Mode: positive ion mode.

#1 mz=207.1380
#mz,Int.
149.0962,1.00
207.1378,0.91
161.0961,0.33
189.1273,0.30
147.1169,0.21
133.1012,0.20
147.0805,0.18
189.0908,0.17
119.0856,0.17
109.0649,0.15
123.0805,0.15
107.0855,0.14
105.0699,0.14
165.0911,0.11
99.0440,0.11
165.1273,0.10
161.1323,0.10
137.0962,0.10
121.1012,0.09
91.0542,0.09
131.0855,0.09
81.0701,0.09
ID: Ion formula C13H19O2+; adduct and structure open. (p = 1.00). RT = 314 s.
Peak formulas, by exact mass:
  m/z 81.0701 C6H9+ loss of C7H10O2
  m/z 91.0542 C7H7+ loss of C6H12O2
  m/z 99.0440 C5H7O2+ loss of C8H12
  m/z 105.0699 C8H9+ loss of C5H10O2
  m/z 107.0855 C8H11+ loss of C5H8O2
  m/z 109.0649 C7H9O+ loss of C6H10O
  m/z 119.0856 C9H11+ loss of C4H8O2
  m/z 123.0805 C8H11O+ loss of C5H8O
  m/z 131.0855 C10H11+ loss of C3H8O2
  m/z 133.1012 C10H13+ loss of C3H6O2
  m/z 137.0962 C9H13O+ loss of C4H6O
  m/z 147.0805 C10H11O+ loss of C3H8O
  m/z 147.1169 C11H15+ loss of C2H4O2
  m/z 149.0962 C10H13O+ loss of C3H6O
  m/z 161.0961 C11H13O+ loss of C2H6O
  m/z 161.1323 C12H17+ loss of CH2O2
  m/z 165.0911 C10H13O2+ loss of C3H6
  m/z 165.1273 C11H17O+ loss of C2H2O
  m/z 189.1273 C13H17O+ loss of H2O
  m/z 207.1378 C13H19O2+ (precursor)

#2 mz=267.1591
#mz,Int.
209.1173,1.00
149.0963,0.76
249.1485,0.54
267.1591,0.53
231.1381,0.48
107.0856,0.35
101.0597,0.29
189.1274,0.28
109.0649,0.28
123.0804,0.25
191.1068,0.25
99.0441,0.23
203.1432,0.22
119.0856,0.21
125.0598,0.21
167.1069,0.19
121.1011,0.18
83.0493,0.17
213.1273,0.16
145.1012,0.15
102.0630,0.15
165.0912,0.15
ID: Ion formula C15H23O4+; adduct and structure open. (p = 1.00). RT = 314 s.
Peak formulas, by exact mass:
  m/z 83.0493 C5H7O+ loss of C10H16O3
  m/z 99.0441 C5H7O2+ loss of C10H16O2
  m/z 101.0597 C5H9O2+ loss of C10H14O2
  m/z 107.0856 C8H11+ loss of C7H12O4
  m/z 109.0649 C7H9O+ loss of C8H14O3
  m/z 119.0856 C9H11+ loss of C6H12O4
  m/z 123.0804 C8H11O+ loss of C7H12O3
  m/z 125.0598 C7H9O2+ loss of C8H14O2
  m/z 145.1012 C11H13+ loss of C4H10O4
  m/z 149.0963 C10H13O+ loss of C5H10O3
  m/z 165.0912 C10H13O2+ loss of C5H10O2
  m/z 167.1069 C10H15O2+ loss of C5H8O2
  m/z 189.1274 C13H17O+ loss of C2H6O3
  m/z 191.1068 C12H15O2+ loss of C3H8O2
  m/z 203.1432 C14H19O+ loss of CH2O2 + H2O
  m/z 209.1173 C12H17O3+ loss of C3H6O
  m/z 213.1273 C15H17O+ loss of 3 H2O
  m/z 231.1381 C15H19O2+ loss of 2 H2O
  m/z 249.1485 C15H21O3+ loss of H2O
  m/z 267.1591 C15H23O4+ (precursor)

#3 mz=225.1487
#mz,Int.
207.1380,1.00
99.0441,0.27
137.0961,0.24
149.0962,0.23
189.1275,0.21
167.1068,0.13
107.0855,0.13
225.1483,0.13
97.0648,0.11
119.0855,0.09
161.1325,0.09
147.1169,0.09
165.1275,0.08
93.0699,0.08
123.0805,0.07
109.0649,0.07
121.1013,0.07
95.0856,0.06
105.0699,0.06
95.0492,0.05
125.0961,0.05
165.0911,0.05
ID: Ion formula C13H21O3+; adduct and structure open. (p = 1.00). RT = 315 s.
Peak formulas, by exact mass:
  m/z 93.0699 C7H9+ loss of C6H12O3
  m/z 95.0492 C6H7O+ loss of C7H14O2
  m/z 95.0856 C7H11+ loss of C6H10O3
  m/z 97.0648 C6H9O+ loss of C7H12O2
  m/z 99.0441 C5H7O2+ loss of C8H14O
  m/z 105.0699 C8H9+ loss of C5H12O3
  m/z 107.0855 C8H11+ loss of C5H10O3
  m/z 109.0649 C7H9O+ loss of C6H12O2
  m/z 119.0855 C9H11+ loss of C4H10O3
  m/z 123.0805 C8H11O+ loss of C5H10O2
  m/z 125.0961 C8H13O+ loss of C5H8O2
  m/z 137.0961 C9H13O+ loss of C4H8O2
  m/z 147.1169 C11H15+ loss of C2H6O3
  m/z 149.0962 C10H13O+ loss of C3H8O2
  m/z 161.1325 C12H17+ loss of CH2O2 + H2O
  m/z 165.0911 C10H13O2+ loss of C3H8O
  m/z 165.1275 C11H17O+ loss of C2H4O2
  m/z 167.1068 C10H15O2+ loss of C3H6O
  m/z 189.1275 C13H17O+ loss of 2 H2O
  m/z 207.1380 C13H19O2+ loss of H2O
  m/z 225.1483 C13H21O3+ (precursor)

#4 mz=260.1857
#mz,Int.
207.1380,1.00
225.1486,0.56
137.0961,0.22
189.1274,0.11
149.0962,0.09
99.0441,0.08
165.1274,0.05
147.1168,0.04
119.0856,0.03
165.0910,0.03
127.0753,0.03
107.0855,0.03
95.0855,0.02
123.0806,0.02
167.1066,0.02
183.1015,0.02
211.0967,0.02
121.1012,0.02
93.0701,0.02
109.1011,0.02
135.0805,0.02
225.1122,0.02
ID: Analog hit: a known compound | CC(C)(O)C1CC=C(CCO)C(O)C1 | [M+NH4]+ | delta +42.0106 | +C2H2O. Likely C13H22O4, observed as [M+NH4]+. The scaffold is a hypothesis. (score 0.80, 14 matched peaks). RT = 316 s.
Peak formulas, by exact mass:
  m/z 93.0701 C7H9+ loss of C6H17NO4
  m/z 95.0855 C7H11+ loss of C6H15NO4
  m/z 107.0855 C8H11+ loss of C5H15NO4
  m/z 119.0856 C9H11+ loss of C4H15NO4
  m/z 123.0806 C8H11O+ loss of C5H15NO3
  m/z 135.0805 C9H11O+ loss of C4H15NO3
  m/z 137.0961 C9H13O+ loss of C4H13NO3
  m/z 147.1168 C11H15+ loss of C2H11NO4
  m/z 149.0962 C10H13O+ loss of C3H13NO3
  m/z 165.0910 C10H13O2+ loss of C3H13NO2
  m/z 165.1274 C11H17O+ loss of C2H9NO3
  m/z 167.1066 C10H15O2+ loss of C3H11NO2
  m/z 189.1274 C13H17O+ loss of H9NO3
  m/z 207.1380 C13H19O2+ loss of 2 H2O + NH3
  m/z 225.1486 C13H21O3+ loss of H2O + NH3

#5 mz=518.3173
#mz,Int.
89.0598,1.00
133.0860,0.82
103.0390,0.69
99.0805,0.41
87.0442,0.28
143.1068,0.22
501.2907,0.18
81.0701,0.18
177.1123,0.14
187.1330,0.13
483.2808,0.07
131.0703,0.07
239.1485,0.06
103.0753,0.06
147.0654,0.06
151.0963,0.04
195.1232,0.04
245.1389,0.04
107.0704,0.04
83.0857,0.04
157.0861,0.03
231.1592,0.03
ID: Ion C22H48NO12+, likely [M+NH4]+ of C22H44O12; structure open. (p = 1.00). RT = 317 s.
Peak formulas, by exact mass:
  m/z 81.0701 C6H9+
  m/z 87.0442 C4H7O2+
  m/z 89.0598 C4H9O2+
  m/z 99.0805 C6H11O+
  m/z 103.0390 C4H7O3+
  m/z 103.0753 C5H11O2+
  m/z 131.0703 C6H11O3+
  m/z 133.0860 C6H13O3+
  m/z 143.1068 C8H15O2+
  m/z 147.0654 C6H11O4+
  m/z 151.0963 C6H15O4+
  m/z 177.1123 C8H17O4+
  m/z 187.1330 C10H19O3+
  m/z 195.1232 C8H19O5+
  m/z 239.1485 C10H23O6+
  m/z 483.2808 C22H43O11+ loss of H2O + NH3
  m/z 501.2907 C22H45O12+ loss of NH3

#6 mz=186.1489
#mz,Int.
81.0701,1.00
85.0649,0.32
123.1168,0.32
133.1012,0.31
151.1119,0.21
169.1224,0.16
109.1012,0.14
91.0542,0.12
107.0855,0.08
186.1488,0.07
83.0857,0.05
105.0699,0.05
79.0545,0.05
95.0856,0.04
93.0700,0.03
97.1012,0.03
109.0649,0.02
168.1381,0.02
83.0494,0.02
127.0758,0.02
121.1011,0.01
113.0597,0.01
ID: Ion formula C10H20NO2+; adduct and structure open. (p = 1.00). RT = 317 s.
Peak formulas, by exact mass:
  m/z 79.0545 C6H7+ loss of C4H13NO2
  m/z 81.0701 C6H9+ loss of C4H11NO2
  m/z 83.0857 C6H11+ loss of C4H9NO2
  m/z 85.0649 C5H9O+ loss of C5H11NO
  m/z 91.0542 C7H7+ loss of C3H13NO2
  m/z 105.0699 C8H9+ loss of C2H11NO2
  m/z 107.0855 C8H11+ loss of C2H9NO2
  m/z 109.1012 C8H13+ loss of C2H7NO2
  m/z 123.1168 C9H15+ loss of CH5NO2
  m/z 133.1012 C10H13+ loss of 2 H2O + NH3
  m/z 151.1119 C10H15O+ loss of H2O + NH3
  m/z 169.1224 C10H17O2+ loss of NH3
  m/z 186.1488 C10H20NO2+ (precursor)

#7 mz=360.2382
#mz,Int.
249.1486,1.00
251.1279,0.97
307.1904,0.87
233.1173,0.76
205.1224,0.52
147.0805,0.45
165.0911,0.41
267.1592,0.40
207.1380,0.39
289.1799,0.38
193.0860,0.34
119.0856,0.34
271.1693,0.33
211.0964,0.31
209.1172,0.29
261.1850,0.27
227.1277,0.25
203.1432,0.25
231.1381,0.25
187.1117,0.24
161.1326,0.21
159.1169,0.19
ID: Ion C18H34NO6+, likely [M+NH4]+ of C18H30O6; structure open. (p = 0.91). RT = 317 s.
Peak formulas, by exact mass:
  m/z 119.0856 C9H11+
  m/z 147.0805 C10H11O+
  m/z 159.1169 C12H15+
  m/z 161.1326 C12H17+ loss of C6H17NO6
  m/z 165.0911 C10H13O2+ loss of C8H21NO4
  m/z 187.1117 C13H15O+ loss of C5H19NO5
  m/z 193.0860 C11H13O3+ loss of C7H21NO3
  m/z 227.1277 C12H19O4+ loss of C6H15NO2
  m/z 231.1381 C15H19O2+ loss of C3H15NO4
  m/z 249.1486 C15H21O3+ loss of C3H13NO3
  m/z 261.1850 C17H25O2+ loss of CH9NO4
  m/z 267.1592 C15H23O4+ loss of C3H11NO2
  m/z 271.1693 C18H23O2+ loss of H11NO4
  m/z 289.1799 C18H25O3+ loss of H9NO3
  m/z 307.1904 C18H27O4+ loss of 2 H2O + NH3

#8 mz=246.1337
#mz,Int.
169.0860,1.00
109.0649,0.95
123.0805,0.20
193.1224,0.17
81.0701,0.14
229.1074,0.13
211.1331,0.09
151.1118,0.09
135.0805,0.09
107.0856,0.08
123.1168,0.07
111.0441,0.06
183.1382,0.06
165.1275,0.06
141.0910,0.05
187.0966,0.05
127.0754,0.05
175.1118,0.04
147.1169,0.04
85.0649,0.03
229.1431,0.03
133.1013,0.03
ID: Ion C11H20NO5+, likely [M+NH4]+ of C11H16O5; structure open. (p = 0.99). RT = 318 s.
Peak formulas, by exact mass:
  m/z 81.0701 C6H9+ loss of C5H11NO5
  m/z 107.0856 C8H11+ loss of C3H9NO5
  m/z 109.0649 C7H9O+ loss of C4H11NO4
  m/z 111.0441 C6H7O2+ loss of C5H13NO3
  m/z 123.0805 C8H11O+ loss of C3H9NO4
  m/z 123.1168 C9H15+ loss of C2H5NO5
  m/z 127.0754 C7H11O2+ loss of C4H9NO3
  m/z 135.0805 C9H11O+ loss of C2H9NO4
  m/z 141.0910 C8H13O2+ loss of C3H7NO3
  m/z 151.1118 C10H15O+ loss of CH5NO4
  m/z 169.0860 C9H13O3+ loss of C2H7NO2
  m/z 187.0966 C9H15O4+ loss of C2H5NO
  m/z 229.1074 C11H17O5+ loss of NH3

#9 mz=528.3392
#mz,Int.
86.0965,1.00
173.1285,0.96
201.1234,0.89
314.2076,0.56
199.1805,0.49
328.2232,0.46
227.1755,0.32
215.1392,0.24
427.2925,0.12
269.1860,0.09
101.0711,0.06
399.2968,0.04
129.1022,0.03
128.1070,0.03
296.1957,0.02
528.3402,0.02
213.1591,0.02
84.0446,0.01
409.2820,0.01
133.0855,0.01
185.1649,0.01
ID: Ion C25H46N5O7+, likely [M+H]+ of C25H45N5O7; structure open. Likely class: Carboxylic acids and derivatives. (p = 0.97). RT = 318 s.
Peak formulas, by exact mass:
  m/z 86.0965 C5H12N+
  m/z 101.0711 C4H9N2O+
  m/z 173.1285 C8H17N2O2+
  m/z 199.1805 C11H23N2O+
  m/z 201.1234 C9H17N2O3+
  m/z 215.1392 C10H19N2O3+
  m/z 227.1755 C12H23N2O2+
  m/z 269.1860 C14H25N2O3+
  m/z 314.2076 C15H28N3O4+
  m/z 328.2232 C16H30N3O4+
  m/z 399.2968 C20H39N4O4+ loss of C5H7NO3
  m/z 427.2925 C21H39N4O5+ loss of C4H7NO2
  m/z 528.3402 C25H46N5O7+ (precursor)

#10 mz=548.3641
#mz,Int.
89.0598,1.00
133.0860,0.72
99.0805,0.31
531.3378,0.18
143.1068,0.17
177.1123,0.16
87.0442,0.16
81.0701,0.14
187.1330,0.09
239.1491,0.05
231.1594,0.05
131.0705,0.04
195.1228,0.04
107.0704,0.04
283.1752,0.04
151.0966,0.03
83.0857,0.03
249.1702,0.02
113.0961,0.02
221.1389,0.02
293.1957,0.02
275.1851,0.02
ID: Ion C24H54NO12+, likely [M+NH4]+ of C24H50O12; structure open. Likely class: Organooxygen compounds. (p = 0.99). RT = 319 s.
Peak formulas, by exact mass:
  m/z 81.0701 C6H9+
  m/z 87.0442 C4H7O2+
  m/z 89.0598 C4H9O2+
  m/z 99.0805 C6H11O+
  m/z 131.0705 C6H11O3+
  m/z 133.0860 C6H13O3+
  m/z 143.1068 C8H15O2+
  m/z 177.1123 C8H17O4+
  m/z 187.1330 C10H19O3+
  m/z 195.1228 C8H19O5+
  m/z 231.1594 C12H23O4+
  m/z 239.1491 C10H23O6+
  m/z 531.3378 C24H51O12+ loss of NH3

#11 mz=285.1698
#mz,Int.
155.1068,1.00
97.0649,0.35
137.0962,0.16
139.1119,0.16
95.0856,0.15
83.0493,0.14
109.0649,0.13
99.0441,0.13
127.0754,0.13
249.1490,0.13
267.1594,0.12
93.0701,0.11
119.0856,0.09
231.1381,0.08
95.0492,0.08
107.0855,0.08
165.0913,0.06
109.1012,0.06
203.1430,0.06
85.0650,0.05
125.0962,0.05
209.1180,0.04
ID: Ion formula C15H25O5+; adduct and structure open. (p = 1.00). RT = 320 s.
Peak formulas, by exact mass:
  m/z 83.0493 C5H7O+
  m/z 85.0650 C5H9O+
  m/z 93.0701 C7H9+ loss of C8H16O5
  m/z 95.0492 C6H7O+ loss of C9H18O4
  m/z 95.0856 C7H11+ loss of C8H14O5
  m/z 97.0649 C6H9O+ loss of C9H16O4
  m/z 99.0441 C5H7O2+ loss of C10H18O3
  m/z 107.0855 C8H11+ loss of C7H14O5
  m/z 109.0649 C7H9O+ loss of C8H16O4
  m/z 109.1012 C8H13+ loss of C7H12O5
  m/z 119.0856 C9H11+ loss of C6H14O5
  m/z 125.0962 C8H13O+ loss of C7H12O4
  m/z 127.0754 C7H11O2+ loss of C8H14O3
  m/z 137.0962 C9H13O+ loss of C6H12O4
  m/z 139.1119 C9H15O+ loss of C6H10O4
  m/z 155.1068 C9H15O2+ loss of C6H10O3
  m/z 165.0913 C10H13O2+ loss of C5H12O3
  m/z 203.1430 C14H19O+ loss of CH6O4
  m/z 209.1180 C12H17O3+ loss of C3H8O2
  m/z 231.1381 C15H19O2+ loss of 3 H2O
  m/z 249.1490 C15H21O3+ loss of 2 H2O
  m/z 267.1594 C15H23O4+ loss of H2O

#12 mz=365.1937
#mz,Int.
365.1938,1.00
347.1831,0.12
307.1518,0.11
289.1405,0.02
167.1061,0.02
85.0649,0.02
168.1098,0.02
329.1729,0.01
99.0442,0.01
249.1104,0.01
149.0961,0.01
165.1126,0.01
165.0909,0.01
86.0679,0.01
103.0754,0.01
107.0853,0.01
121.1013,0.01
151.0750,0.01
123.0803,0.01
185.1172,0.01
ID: Ion C18H30NaO6+, likely [M+Na]+ of C18H30O6; structure open. (p = 0.94). RT = 321 s.
Peak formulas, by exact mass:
  m/z 85.0649 C5H9O+
  m/z 99.0442 C5H7O2+
  m/z 103.0754 C5H11O2+
  m/z 107.0853 C8H11+
  m/z 123.0803 C8H11O+
  m/z 149.0961 C10H13O+
  m/z 151.0750 C9H11O2+
  m/z 165.0909 C10H13O2+
  m/z 165.1126 C7H17O4+
  m/z 167.1061 C10H15O2+ loss of C8H15NaO4
  m/z 185.1172 C10H17O3+ loss of C8H13NaO3
  m/z 249.1104 C12H18NaO4+ loss of C6H12O2
  m/z 289.1405 C15H22NaO4+ loss of C3H8O2
  m/z 307.1518 C15H24NaO5+ loss of C3H6O
  m/z 347.1831 C18H28NaO5+ loss of H2O
  m/z 365.1938 C18H30NaO6+ (precursor)
Possible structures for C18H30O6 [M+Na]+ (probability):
  0.06 2,3-Dinor-TXB2 (LMFA03030003), CCCCCC(O)C=CC1OC(O)CC(O)C1CC=CCC(=O)O
  0.05 2,3-Dinor-6-keto-prostaglandin F1 a, CCCCCC(O)C=CC1C(O)CC(O)C1CC(=O)CCC(=O)O
  0.89 not listed

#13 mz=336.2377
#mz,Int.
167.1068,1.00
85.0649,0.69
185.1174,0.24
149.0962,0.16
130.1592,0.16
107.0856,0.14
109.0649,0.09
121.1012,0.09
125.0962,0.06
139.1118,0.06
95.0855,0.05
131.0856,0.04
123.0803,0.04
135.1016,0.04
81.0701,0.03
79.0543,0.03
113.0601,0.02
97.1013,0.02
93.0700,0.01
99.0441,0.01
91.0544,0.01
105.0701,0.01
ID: Ion C16H34NO6+, likely [M+NH4]+ of C16H30O6; structure open. (p = 0.94). RT = 325 s.
Peak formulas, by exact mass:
  m/z 85.0649 C5H9O+
  m/z 95.0855 C7H11+
  m/z 107.0856 C8H11+
  m/z 109.0649 C7H9O+
  m/z 123.0803 C8H11O+
  m/z 125.0962 C8H13O+
  m/z 131.0856 C10H11+
  m/z 139.1118 C9H15O+ loss of C7H19NO5
  m/z 149.0962 C10H13O+ loss of C6H21NO5
  m/z 167.1068 C10H15O2+ loss of C6H19NO4

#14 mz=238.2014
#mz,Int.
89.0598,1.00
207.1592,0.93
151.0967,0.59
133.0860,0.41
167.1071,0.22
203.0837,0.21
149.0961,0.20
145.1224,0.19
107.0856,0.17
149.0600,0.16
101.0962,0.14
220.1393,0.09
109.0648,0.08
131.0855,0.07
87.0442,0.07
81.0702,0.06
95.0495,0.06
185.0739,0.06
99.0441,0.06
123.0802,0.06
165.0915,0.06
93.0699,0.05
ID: Ion C11H28NO4+, likely [M+NH4]+ of C11H24O4; structure open. Likely class: Organooxygen compounds. (p = 0.91). RT = 326 s.
Peak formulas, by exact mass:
  m/z 81.0702 C6H9+ loss of C5H19NO4
  m/z 87.0442 C4H7O2+ loss of C7H21NO2
  m/z 89.0598 C4H9O2+ loss of C7H19NO2
  m/z 93.0699 C7H9+ loss of C4H19NO4
  m/z 95.0495 C6H7O+ loss of C5H21NO3
  m/z 99.0441 C5H7O2+ loss of C6H21NO2
  m/z 101.0962 C6H13O+ loss of C5H15NO3
  m/z 107.0856 C8H11+ loss of C3H17NO4
  m/z 109.0648 C7H9O+ loss of C4H19NO3
  m/z 123.0802 C8H11O+ loss of C3H17NO3
  m/z 145.1224 C8H17O2+ loss of C3H11NO2
  m/z 151.0967 C6H15O4+ loss of C5H13N
  m/z 207.1592 C10H23O4+ loss of CH5N
Possible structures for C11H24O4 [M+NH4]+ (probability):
  0.10 2-[2-(2-pentoxyethoxy)ethoxy]ethanol, CCCCCOCCOCCOCCO
  0.90 not listed

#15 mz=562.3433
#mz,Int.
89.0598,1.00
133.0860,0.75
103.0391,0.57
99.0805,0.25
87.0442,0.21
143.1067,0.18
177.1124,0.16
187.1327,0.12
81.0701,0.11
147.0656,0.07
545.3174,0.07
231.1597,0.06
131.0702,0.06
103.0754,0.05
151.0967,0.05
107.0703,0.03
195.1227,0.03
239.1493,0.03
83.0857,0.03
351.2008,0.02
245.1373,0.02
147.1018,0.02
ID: Ion C24H52NO13+, likely [M+NH4]+ of C24H48O13; structure open. (p = 1.00). RT = 328 s.
Peak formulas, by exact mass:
  m/z 81.0701 C6H9+
  m/z 87.0442 C4H7O2+
  m/z 89.0598 C4H9O2+
  m/z 99.0805 C6H11O+
  m/z 103.0391 C4H7O3+
  m/z 103.0754 C5H11O2+
  m/z 131.0702 C6H11O3+
  m/z 133.0860 C6H13O3+
  m/z 143.1067 C8H15O2+
  m/z 147.0656 C6H11O4+
  m/z 151.0967 C6H15O4+
  m/z 177.1124 C8H17O4+
  m/z 187.1327 C10H19O3+
  m/z 231.1597 C12H23O4+
  m/z 545.3174 C24H49O13+ loss of NH3

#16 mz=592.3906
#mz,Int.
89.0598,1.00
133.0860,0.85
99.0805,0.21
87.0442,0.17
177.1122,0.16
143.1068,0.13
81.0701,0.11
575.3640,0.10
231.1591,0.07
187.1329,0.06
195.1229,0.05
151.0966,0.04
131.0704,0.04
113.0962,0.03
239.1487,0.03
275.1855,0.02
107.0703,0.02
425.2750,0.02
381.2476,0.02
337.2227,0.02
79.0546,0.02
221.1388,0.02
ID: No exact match. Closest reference: dodecaethylene glycol, OCCOCCOCCOCCOCCOCCOCCOCCOCCOCCOCCOCCO ([M+NH4]+ 564.3590), shifted by +28.0313 (+C2H4). That gives C26H54O13 ([M+NH4]+). The link is tentative. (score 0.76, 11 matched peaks). RT = 331 s.
Peak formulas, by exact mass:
  m/z 87.0442 C4H7O2+
  m/z 89.0598 C4H9O2+
  m/z 131.0704 C6H11O3+
  m/z 133.0860 C6H13O3+
  m/z 177.1122 C8H17O4+
  m/z 221.1388 C10H21O5+
  m/z 575.3640 C26H55O13+ loss of NH3

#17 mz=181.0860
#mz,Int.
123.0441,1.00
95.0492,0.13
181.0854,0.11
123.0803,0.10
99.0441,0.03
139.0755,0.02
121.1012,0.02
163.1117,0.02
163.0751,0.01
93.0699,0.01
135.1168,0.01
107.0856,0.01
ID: Ion formula C10H13O3+; adduct and structure open. (p = 1.00). RT = 331 s.
Peak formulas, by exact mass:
  m/z 95.0492 C6H7O+ loss of C4H6O2
  m/z 123.0441 C7H7O2+ loss of C3H6O
  m/z 123.0803 C8H11O+ loss of C2H2O2
  m/z 181.0854 C10H13O3+ (precursor)

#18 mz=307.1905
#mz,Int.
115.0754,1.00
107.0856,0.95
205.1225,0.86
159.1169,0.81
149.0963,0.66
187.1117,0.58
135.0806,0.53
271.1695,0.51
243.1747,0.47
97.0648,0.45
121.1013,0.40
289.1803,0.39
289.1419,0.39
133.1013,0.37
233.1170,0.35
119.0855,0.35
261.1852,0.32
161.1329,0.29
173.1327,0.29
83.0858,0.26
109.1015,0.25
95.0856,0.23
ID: Ion formula C18H27O4+; adduct and structure open. (p = 1.00). RT = 331 s.
Peak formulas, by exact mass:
  m/z 83.0858 C6H11+
  m/z 95.0856 C7H11+
  m/z 97.0648 C6H9O+
  m/z 107.0856 C8H11+
  m/z 109.1015 C8H13+ loss of C10H14O4
  m/z 115.0754 C6H11O2+ loss of C12H16O2
  m/z 119.0855 C9H11+ loss of C9H16O4
  m/z 133.1013 C10H13+ loss of C8H14O4
  m/z 135.0806 C9H11O+ loss of C9H16O3
  m/z 149.0963 C10H13O+ loss of C8H14O3
  m/z 159.1169 C12H15+ loss of C6H12O4
  m/z 161.1329 C12H17+ loss of C6H10O4
  m/z 173.1327 C13H17+ loss of C5H10O4
  m/z 187.1117 C13H15O+ loss of C5H12O3
  m/z 205.1225 C13H17O2+ loss of C5H10O2
  m/z 233.1170 C14H17O3+ loss of C4H10O
  m/z 243.1747 C17H23O+ loss of CH2O2 + H2O
  m/z 261.1852 C17H25O2+ loss of CH2O2
  m/z 271.1695 C18H23O2+ loss of 2 H2O
  m/z 289.1803 C18H25O3+ loss of H2O

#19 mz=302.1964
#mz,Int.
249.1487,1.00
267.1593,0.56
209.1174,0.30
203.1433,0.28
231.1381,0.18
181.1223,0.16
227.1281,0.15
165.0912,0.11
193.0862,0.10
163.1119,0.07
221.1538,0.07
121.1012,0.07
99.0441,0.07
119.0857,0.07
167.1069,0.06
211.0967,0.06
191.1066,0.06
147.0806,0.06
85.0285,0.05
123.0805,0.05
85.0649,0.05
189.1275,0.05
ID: Ion formula C15H28NO5+; adduct and structure open. (p = 1.00). RT = 332 s.
Peak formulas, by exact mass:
  m/z 85.0285 C4H5O2+
  m/z 85.0649 C5H9O+
  m/z 99.0441 C5H7O2+
  m/z 119.0857 C9H11+ loss of C6H17NO5
  m/z 123.0805 C8H11O+ loss of C7H17NO4
  m/z 147.0806 C10H11O+ loss of C5H17NO4
  m/z 163.1119 C11H15O+ loss of C4H13NO4
  m/z 165.0912 C10H13O2+ loss of C5H15NO3
  m/z 167.1069 C10H15O2+ loss of C5H13NO3
  m/z 181.1223 C11H17O2+ loss of C4H11NO3
  m/z 189.1275 C13H17O+ loss of C2H11NO4
  m/z 191.1066 C12H15O2+ loss of C3H13NO3
  m/z 203.1433 C14H19O+ loss of CH9NO4
  m/z 209.1174 C12H17O3+ loss of C3H11NO2
  m/z 221.1538 C14H21O2+ loss of CH7NO3
  m/z 227.1281 C12H19O4+ loss of C3H9NO
  m/z 231.1381 C15H19O2+ loss of H9NO3
  m/z 249.1487 C15H21O3+ loss of 2 H2O + NH3
  m/z 267.1593 C15H23O4+ loss of H2O + NH3

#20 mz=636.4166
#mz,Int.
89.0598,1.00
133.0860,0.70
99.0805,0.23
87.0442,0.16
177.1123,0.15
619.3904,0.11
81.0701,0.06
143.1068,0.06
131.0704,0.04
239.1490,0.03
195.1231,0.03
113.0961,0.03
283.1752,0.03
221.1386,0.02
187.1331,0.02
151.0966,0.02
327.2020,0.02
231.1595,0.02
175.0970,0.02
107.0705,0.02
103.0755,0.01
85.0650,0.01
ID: Ion C28H62NO14+, likely [M+NH4]+ of C28H58O14; structure open. (p = 0.99). RT = 332 s.
Peak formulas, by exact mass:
  m/z 81.0701 C6H9+
  m/z 87.0442 C4H7O2+
  m/z 89.0598 C4H9O2+
  m/z 99.0805 C6H11O+
  m/z 131.0704 C6H11O3+
  m/z 133.0860 C6H13O3+
  m/z 143.1068 C8H15O2+
  m/z 177.1123 C8H17O4+
  m/z 619.3904 C28H59O14+ loss of NH3

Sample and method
Source given for the study: environmental samples
MS platform: Q Exactive
Study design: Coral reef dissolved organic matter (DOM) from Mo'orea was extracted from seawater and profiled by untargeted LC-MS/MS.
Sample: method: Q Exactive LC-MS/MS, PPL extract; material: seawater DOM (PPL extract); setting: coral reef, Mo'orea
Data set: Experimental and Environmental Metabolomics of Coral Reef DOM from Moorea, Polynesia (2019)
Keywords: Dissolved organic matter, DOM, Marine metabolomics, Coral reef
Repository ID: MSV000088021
